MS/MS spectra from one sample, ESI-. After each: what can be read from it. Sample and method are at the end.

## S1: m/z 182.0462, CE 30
63.083 25
64.049 21
138.057 100 C7H8NO2- loss of CO2
182.047 38 C8H8NO4- (precursor)
-> Likely formula C8H9NO4 ([M-H]-, ion C8H8NO4-). Estimated probability 0.95. Observed at 4.6 min.
Possible structures for C8H9NO4 [M-H]- (probability): 30% Dihydroxyphenylglycine, NC(C(=O)O)c1cc(O)cc(O)c1; 70% other

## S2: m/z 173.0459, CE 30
57.035 5 C3H5O-
59.014 16 C2H3O2-
67.056 7 C5H7-
83.051 7 C5H7O- loss of C2H2O4
85.030 47 C4H5O2- loss of C3H4O3
85.066 19 C5H9O- loss of C2O4
101.025 19 C4H5O3- loss of C3H4O2
111.046 82 C6H7O2- loss of CH2O3
129.020 40 C5H5O4- loss of C2H4O
129.056 100 C6H9O3- loss of CO2
145.051 20
154.948 21
173.046 97 C7H9O5- (precursor)
-> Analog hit: 3-Hydroxyglutaric acid | O=C(O)CC(O)CC(=O)O | [M-H]- | delta +26.0157 | +C2H2. Ion C7H9O5-, neutral C7H10O5. Treat the relationship as a lead only. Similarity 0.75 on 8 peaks. Observed at 4.7 min.

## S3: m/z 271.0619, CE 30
91.903 5
93.035 9 C6H5O-
107.014 6
114.934 80
119.050 29 C8H7O-
122.062 12
151.004 84
172.009 5
175.910 7
177.020 15 C9H5O4- loss of C6H6O
271.062 100 C15H11O5- (precursor)
-> Composition C15H11O5-; not identified further. Estimated probability 1.00. Observed at 4.9 min.

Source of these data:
Species: Staphylococcus xylosus
MS platform: Thermo Orbitrap Exploris 120
Sample: material: sterilized milk culture; method: negative ion mode; group: psychrophile; treatment: psychrophilic isolate inoculated, 6.5 C for 10 days; strain: isolate E63; chromatography: Reversed phase; ACQUITY UPLC HSS T3 (150 x 2.1mm,1.8um)
Study: Community structure and metabolite profiles of psychrophiles and thermophiles in bovine raw milk from arid inland areas
